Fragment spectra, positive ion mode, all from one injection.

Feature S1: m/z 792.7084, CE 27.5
57.0708 (58, C4H9+), 71.0863 (53, C5H11+), 81.0706 (73, C6H9+), 83.0862 (42, C6H11+), 95.0861 (100, C7H11+), 109.1016 (65, C8H13+), 495.4417 (42, C31H59O4+), 519.4418 (72, C33H59O4+), 523.4731 (75, C33H63O4+), 547.4730 (46, C35H63O4+)
Interpretation: Lipid: TG 46:2 (C49H90O6, [M+NH4]+). Only the total of carbons and double bonds is known. RT 1158 s.

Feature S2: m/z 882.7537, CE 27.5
67.0550 (40, C5H7+), 69.0707 (33, C5H9+), 71.0863 (51, C5H11+), 81.0706 (75, C6H9+), 83.0862 (43, C6H11+), 85.1018 (35, C6H13+), 95.0861 (93, C7H11+), 97.1018 (37, C7H13+), 109.1017 (59, C8H13+), 537.4889 (100, C34H65O4+)
Interpretation: Lipid: TG 53:6 (C56H96O6, [M+NH4]+). Only the total of carbons and double bonds is known. RT 1158 s.

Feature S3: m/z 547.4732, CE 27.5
67.0550 (62, C5H7+), 69.0707 (84, C5H9+), 81.0705 (100, C6H9+), 83.0862 (84, C6H11+), 95.0861 (99, C7H11+), 97.1017 (66, C7H13+), 109.1016 (57, C8H13+), 121.1015 (81), 135.1171 (68), 547.4730 (49, precursor)
Interpretation: Composition C35H63O4+; not identified further. Likely class: Glycerolipids. RT 1158 s.

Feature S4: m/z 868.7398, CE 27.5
67.0551 (43, C5H7+), 69.0707 (31, C5H9+), 71.0863 (63, C5H11+), 81.0706 (65, C6H9+), 83.0862 (38, C6H11+), 85.1019 (53, C6H13+), 95.0861 (96, C7H11+), 109.1017 (59, C8H13+), 123.1172 (31), 523.4730 (100, C33H63O4+)
Interpretation: Likely formula C55H94O6 ([M+NH4]+, ion C55H98NO6+). Likely class: Glycerolipids. RT 1159 s.

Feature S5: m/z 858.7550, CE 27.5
67.0550 (51, C5H7+), 81.0706 (83, C6H9+), 83.0862 (48, C6H11+), 95.0861 (100, C7H11+), 109.1017 (65, C8H13+), 121.1016 (54), 135.1171 (48), 561.4888 (60, C36H65O4+), 563.5045 (67, C36H67O4+), 599.5045 (51, C39H67O4+)
Interpretation: Level 3: TG 51:4 | C54H96O6 | [M+NH4]+. RT 1159 s.

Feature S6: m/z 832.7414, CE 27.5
67.0551 (49, C5H7+), 71.0863 (38, C5H11+), 81.0706 (85, C6H9+), 83.0862 (52, C6H11+), 95.0861 (100, C7H11+), 97.1017 (39, C7H13+), 109.1017 (62, C8H13+), 121.1016 (45), 123.1172 (40), 535.4731 (57, C34H63O4+)
Interpretation: [M+NH4]+ of TG 49:3, C52H94O6 (rule-based lipid annotation). RT 1159 s.

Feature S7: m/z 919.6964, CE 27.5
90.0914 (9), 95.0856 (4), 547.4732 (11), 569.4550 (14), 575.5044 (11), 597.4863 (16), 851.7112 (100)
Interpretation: Not annotated. RT 1160 s.

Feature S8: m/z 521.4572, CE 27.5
57.0708 (66, C4H9+), 69.0707 (40, C5H9+), 71.0863 (51, C5H11+), 81.0706 (61, C6H9+), 83.0862 (55, C6H11+), 85.1019 (39, C6H13+), 95.0861 (100, C7H11+), 97.1018 (39, C7H13+), 109.1017 (61, C8H13+), 521.4577 (39, precursor)
Interpretation: Composition C33H61O4+; not identified further. Likely class: Glycerolipids. RT 1160 s.

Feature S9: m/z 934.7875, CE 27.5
67.0551 (54, C5H7+), 69.0707 (44, C5H9+), 81.0706 (90, C6H9+), 83.0862 (56, C6H11+), 95.0861 (98, C7H11+), 97.1018 (55, C7H13+), 109.1017 (55, C8H13+), 121.1016 (52), 135.1172 (49), 589.5202 (100, C38H69O4+)
Interpretation: [M+NH4]+ of TG 57:8, C60H100O6 (rule-based lipid annotation). Only the total of carbons and double bonds is known. RT 1160 s.

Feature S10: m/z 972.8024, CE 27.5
81.0706 (100, C6H9+), 91.0549 (84, C7H7+), 93.0705 (60, C7H9+), 95.0861 (100, C7H11+), 105.0704 (64, C8H9+), 109.1017 (55, C8H13+), 119.0860 (67, C9H11+), 131.0859 (62, C10H11+), 133.1015 (52, C10H13+), 627.5357 (61, C41H71O4+)
Interpretation: triacylglycerol; TG 60:10; C63H102O6; [M+NH4]+. RT 1161 s.

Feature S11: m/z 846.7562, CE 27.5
69.0706 (32, C5H9+), 81.0705 (40, C6H9+), 83.0862 (37, C6H11+), 95.0861 (45, C7H11+), 97.1017 (31, C7H13+), 109.1017 (30, C8H13+), 121.1016 (39), 135.1171 (35), 547.4731 (100, C35H63O4+), 575.5044 (81, C37H67O4+)
Interpretation: Level 3: TG 50:3 | C53H96O6 | [M+NH4]+. Only the total of carbons and double bonds is known. RT 1162 s.

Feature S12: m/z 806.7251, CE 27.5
57.0708 (51, C4H9+), 71.0863 (52, C5H11+), 81.0706 (74, C6H9+), 83.0862 (50, C6H11+), 95.0861 (100, C7H11+), 109.1017 (61, C8H13+), 123.1172 (42), 509.4575 (58, C32H61O4+), 549.4887 (50, C35H65O4+), 561.4886 (43, C36H65O4+)
Interpretation: [M+NH4]+ of TG 47:2, C50H92O6 (rule-based lipid annotation). Sum composition; the individual chains are not resolved. RT 1163 s.

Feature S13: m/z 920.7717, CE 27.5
71.0863 (36, C5H11+), 81.0706 (71, C6H9+), 83.0862 (48, C6H11+), 95.0861 (89, C7H11+), 97.1018 (47, C7H13+), 109.1017 (54, C8H13+), 605.5516 (82, C39H73O4+), 619.5308 (100, C39H71O5+), 621.5462 (51, C39H73O5+), 852.7145 (90, C54H94NO6+ (loss of C5H8))
Interpretation: Composition C59H102NO6+; not identified further. Likely class: Glycerolipids. RT 1163 s.

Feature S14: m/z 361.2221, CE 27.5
96.9641 (5), 129.0186 (100, C5H5O4+), 157.0135 (8, C6H5O5+), 185.0813 (43, C9H13O4+), 189.0762 (4), 245.1389 (7)
Interpretation: Level 2: Tributyl citrate | C18H32O7 | [M+H]+ | CCCCOC(=O)CC(O)(CC(=O)OCCCC)C(=O)OCCCC No standard was run, so an isomer is possible. Class: Organic acids and derivatives / Carboxylic acids and derivatives. RT 1163 s.

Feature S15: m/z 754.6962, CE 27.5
57.0708 (77, C4H9+), 71.0863 (82, C5H11+), 81.0706 (48, C6H9+), 85.1019 (61, C6H13+), 95.0862 (81, C7H11+), 109.1017 (57, C8H13+), 481.4262 (100, C30H57O4+), 495.4418 (66, C31H59O4+), 509.4575 (82, C32H61O4+), 537.4889 (48, C34H65O4+)
Interpretation: [M+NH4]+ of TG 43:0, C46H88O6 (rule-based lipid annotation). RT 1165 s.

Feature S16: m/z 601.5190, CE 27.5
67.0550 (67, C5H7+), 69.0707 (48, C5H9+), 81.0706 (96, C6H9+), 83.0862 (47, C6H11+), 95.0861 (100, C7H11+), 97.1018 (33, C7H13+), 109.1017 (54, C8H13+), 121.1016 (37), 135.1171 (32), 601.5201 (41, precursor)
Interpretation: Likely formula C39H70O5 ([M+H-H2O]+, ion C39H69O4+). Likely class: Glycerolipids. RT 1166 s.

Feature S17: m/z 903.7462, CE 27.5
67.0546 (7, C5H7+), 81.0701 (10, C6H9+), 83.0858 (5, C6H11+), 95.0861 (11, C7H11+), 109.1016 (7, C8H13+), 599.5040 (10, C37H68NaO4+), 601.5199 (18), 621.4863 (15, C39H66NaO4+), 623.5017 (25, C39H68NaO4+), 903.7413 (100, precursor)
Interpretation: Ion formula probably C57H100NaO6+. RT 1166 s.

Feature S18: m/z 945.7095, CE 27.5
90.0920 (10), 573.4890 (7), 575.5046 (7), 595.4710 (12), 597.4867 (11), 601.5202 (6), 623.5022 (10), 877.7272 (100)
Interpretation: Unknown. RT 1166 s.

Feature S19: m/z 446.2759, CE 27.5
83.0862 (49, C6H11+), 101.0604 (26, C5H9O2+), 111.0446 (60, C6H7O2+), 129.0550 (100, C6H9O3+), 147.0655 (90, C6H11O4+), 171.1021 (24, C9H15O3+), 183.1019 (34, C10H15O3+), 201.1126 (66, C10H17O4+), 211.1332 (65, C12H19O3+), 229.1439 (70, C12H21O4+)
Interpretation: Likely formula C22H36O8 ([M+NH4]+, ion C22H40NO8+). RT 1167 s.
Structure candidates for C22H36O8 [M+NH4]+, most likely first: O=C1CCCCC(=O)OCCCCOC(=O)CCCCC(=O)OCCCCCCO1 (in silico) (9%); CC1(C)COC(=O)CCCCC(=O)OCC(C)(C)COC(=O)CCCCC(=O)OC1 (4%); O=C1CCCCCCC(=O)OCCCCOC(=O)CCCCC(=O)OCCCCO1 (in silico) (3%); other (84%)

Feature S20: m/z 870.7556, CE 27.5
67.0551 (54, C5H7+), 69.0707 (35, C5H9+), 71.0863 (51, C5H11+), 81.0706 (84, C6H9+), 83.0862 (48, C6H11+), 85.1019 (36, C6H13+), 95.0861 (100, C7H11+), 109.1017 (57, C8H13+), 121.1016 (39), 549.4889 (69, C35H65O4+)
Interpretation: [M+NH4]+ of TG 52:5, C55H96O6 (rule-based lipid annotation). Sum composition; the individual chains are not resolved. RT 1167 s.

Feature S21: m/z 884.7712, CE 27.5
67.0551 (55, C5H7+), 69.0707 (36, C5H9+), 81.0706 (93, C6H9+), 83.0862 (44, C6H11+), 95.0861 (100, C7H11+), 97.1017 (36, C7H13+), 109.1017 (62, C8H13+), 121.1016 (51), 135.1171 (43), 587.5044 (37, C38H67O4+)
Interpretation: triacylglycerol; TG 53:5; C56H98O6; [M+NH4]+. Only the total of carbons and double bonds is known. RT 1168 s.

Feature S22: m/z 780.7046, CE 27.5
57.0708 (73, C4H9+), 71.0863 (71, C5H11+), 81.0706 (69, C6H9+), 83.0862 (52, C6H11+), 85.1019 (48, C6H13+), 95.0862 (100, C7H11+), 109.1017 (64, C8H13+), 507.4420 (74, C32H59O4+), 523.4733 (99, C33H63O4+), 535.4736 (46, C34H63O4+)
Interpretation: Ion formula probably C48H94NO6+. RT 1169 s.

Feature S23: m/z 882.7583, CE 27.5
67.0551 (49, C5H7+), 69.0707 (38, C5H9+), 71.0864 (42, C5H11+), 81.0706 (83, C6H9+), 83.0863 (46, C6H11+), 95.0862 (100, C7H11+), 97.1018 (34, C7H13+), 109.1017 (59, C8H13+), 121.1016 (33), 537.4890 (62, C34H65O4+)
Interpretation: [M+NH4]+ of TG 53:6, C56H96O6 (rule-based lipid annotation). RT 1169 s.

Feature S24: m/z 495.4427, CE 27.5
57.0708 (100, C4H9+), 71.0863 (96, C5H11+), 81.0706 (47, C6H9+), 83.0862 (34, C6H11+), 85.1019 (66, C6H13+), 95.0861 (96, C7H11+), 97.1018 (26, C7H13+), 109.1017 (57, C8H13+), 123.1172 (26), 495.4419 (50, precursor)
Interpretation: Likely formula C31H60O5 ([M+H-H2O]+, ion C31H59O4+). Likely class: Glycerolipids. RT 1169 s.

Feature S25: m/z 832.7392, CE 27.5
67.0550 (43, C5H7+), 71.0863 (55, C5H11+), 81.0706 (79, C6H9+), 83.0862 (44, C6H11+), 95.0862 (100, C7H11+), 109.1017 (67, C8H13+), 121.1016 (44), 537.4891 (73, C34H65O4+), 559.4734 (58, C36H63O4+), 573.4889 (45, C37H65O4+)
Interpretation: Level 3: TG 49:3 | C52H94O6 | [M+NH4]+. Sum composition; the individual chains are not resolved. RT 1170 s.

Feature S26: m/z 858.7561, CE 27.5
67.0551 (53, C5H7+), 69.0707 (38, C5H9+), 81.0706 (89, C6H9+), 83.0862 (46, C6H11+), 95.0862 (100, C7H11+), 109.1017 (63, C8H13+), 121.1016 (51), 135.1172 (44), 561.4888 (38, C36H65O4+), 563.5046 (48, C36H67O4+)
Interpretation: triacylglycerol; TG 51:4; C54H96O6; [M+NH4]+. RT 1170 s.

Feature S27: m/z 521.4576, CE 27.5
57.0708 (73, C4H9+), 69.0707 (51, C5H9+), 71.0863 (60, C5H11+), 81.0706 (61, C6H9+), 83.0862 (58, C6H11+), 85.1018 (41, C6H13+), 95.0861 (100, C7H11+), 97.1017 (42, C7H13+), 109.1017 (64, C8H13+), 521.4575 (42, precursor)
Interpretation: Composition C33H61O4+; not identified further. Likely class: Glycerolipids. RT 1170 s.

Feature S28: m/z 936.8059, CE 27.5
67.0551 (53, C5H7+), 69.0707 (36, C5H9+), 81.0706 (92, C6H9+), 83.0862 (43, C6H11+), 95.0862 (100, C7H11+), 97.1018 (35, C7H13+), 109.1017 (52, C8H13+), 121.1016 (49), 135.1171 (36), 589.5200 (48, C38H69O4+)
Interpretation: Lipid: TG 57:7 (C60H102O6, [M+NH4]+). RT 1172 s.

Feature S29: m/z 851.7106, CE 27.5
81.0706 (9, C6H9+), 95.0862 (10, C7H11+), 547.4733 (10), 549.4889 (13), 569.4553 (12, C35H62NaO4+), 571.4709 (12, C35H64NaO4+), 595.4708 (6, C37H64NaO4+), 601.5203 (7), 623.5022 (10, C39H68NaO4+), 851.7115 (100, precursor)
Interpretation: Likely formula C53H96O6 ([M+Na]+, ion C53H96NaO6+). Likely class: Glycerolipids. RT 1173 s.

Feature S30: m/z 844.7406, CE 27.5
67.0551 (41, C5H7+), 71.0864 (64, C5H11+), 81.0706 (71, C6H9+), 83.0863 (38, C6H11+), 85.1019 (47, C6H13+), 95.0862 (93, C7H11+), 109.1017 (56, C8H13+), 203.1798 (43, C15H23+), 313.2741 (39, C19H37O3+), 523.4733 (100, C33H63O4+)
Interpretation: triacylglycerol; TG 50:4; C53H94O6; [M+NH4]+. Only the total of carbons and double bonds is known. RT 1173 s.

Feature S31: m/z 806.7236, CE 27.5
57.0708 (54, C4H9+), 71.0864 (51, C5H11+), 81.0706 (77, C6H9+), 83.0863 (50, C6H11+), 85.1019 (39, C6H13+), 95.0862 (100, C7H11+), 97.1018 (37, C7H13+), 109.1017 (63, C8H13+), 509.4575 (37, C32H61O4+), 523.4733 (39, C33H63O4+)
Interpretation: Level 3: TG 47:2 | C50H92O6 | [M+NH4]+. Only the total of carbons and double bonds is known. RT 1174 s.

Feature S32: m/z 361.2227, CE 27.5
129.0187 (100, C5H5O4+), 157.0134 (7, C6H5O5+), 185.0813 (41, C9H13O4+), 245.1391 (5)
Interpretation: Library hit: Tributyl citrate; C18H32O7; [M+H]+; CCCCOC(=O)CC(O)(CC(=O)OCCCC)C(=O)OCCCC. Regioisomers cannot be ruled out by MS2. Class: Carboxylic acids and derivatives. RT 1174 s.

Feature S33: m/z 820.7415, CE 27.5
69.0707 (40, C5H9+), 81.0706 (61, C6H9+), 83.0863 (57, C6H11+), 95.0862 (78, C7H11+), 97.1018 (40, C7H13+), 109.1017 (54, C8H13+), 121.1016 (41), 521.4579 (100, C33H61O4+), 547.4734 (74, C35H63O4+), 549.4890 (54, C35H65O4+)
Interpretation: Lipid: TG 48:2 (C51H94O6, [M+NH4]+). RT 1175 s.

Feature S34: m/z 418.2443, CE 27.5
96.9648 (14), 111.0446 (15, C6H7O2+), 129.0551 (41, C6H9O3+), 147.0655 (26, C6H11O4+), 171.1019 (9, C9H15O3+), 183.1021 (28, C10H15O3+), 201.1126 (100, C10H17O4+), 255.1590 (8), 329.1594 (5), 401.2168 (10)
Interpretation: Composition C20H36NO8+; not identified further. RT 1177 s.

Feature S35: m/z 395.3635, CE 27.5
89.0602 (3), 96.9643 (11), 197.2018 (40, C12H25N2+), 377.3534 (55, C24H45N2O+ (loss of H2O)), 395.3641 (100, precursor)
Interpretation: Ion formula probably C24H47N2O2+. RT 1177 s.

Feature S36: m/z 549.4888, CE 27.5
57.0708 (76, C4H9+), 69.0707 (58, C5H9+), 71.0863 (70, C5H11+), 81.0706 (81, C6H9+), 83.0862 (66, C6H11+), 85.1019 (47, C6H13+), 95.0862 (100, C7H11+), 97.1018 (49, C7H13+), 109.1017 (56, C8H13+), 549.4888 (53, precursor)
Interpretation: Composition C35H65O4+; not identified further. Likely class: Glycerolipids. RT 1178 s.

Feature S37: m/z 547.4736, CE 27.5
57.0708 (43, C4H9+), 67.0550 (57, C5H7+), 69.0707 (43, C5H9+), 71.0863 (42, C5H11+), 81.0706 (88, C6H9+), 83.0862 (43, C6H11+), 95.0862 (100, C7H11+), 109.1017 (61, C8H13+), 121.1016 (35), 547.4734 (40, precursor)
Interpretation: Composition C35H63O4+; not identified further. Likely class: Glycerolipids. RT 1178 s.

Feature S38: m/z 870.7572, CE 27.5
67.0551 (49, C5H7+), 71.0864 (62, C5H11+), 81.0706 (79, C6H9+), 83.0863 (44, C6H11+), 85.1019 (42, C6H13+), 95.0862 (100, C7H11+), 109.1017 (58, C8H13+), 313.2741 (43, C19H37O3+), 523.4737 (43, C33H63O4+), 551.5047 (40, C35H67O4+)
Interpretation: Level 3: TG 52:5 | C55H96O6 | [M+NH4]+. Sum composition; the individual chains are not resolved. RT 1178 s.

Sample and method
Source: Homo sapiens
Mass spectrometer: Thermo Q Exactive Orbitrap
Study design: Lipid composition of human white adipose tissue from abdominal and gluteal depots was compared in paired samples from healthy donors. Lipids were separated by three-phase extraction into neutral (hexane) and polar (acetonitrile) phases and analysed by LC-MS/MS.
Sample: extract: hexane phase (neutral lipids); clinical group: healthy; material: adipose tissue; extraction phase: HEX; sample source: Abdominal WAT
Data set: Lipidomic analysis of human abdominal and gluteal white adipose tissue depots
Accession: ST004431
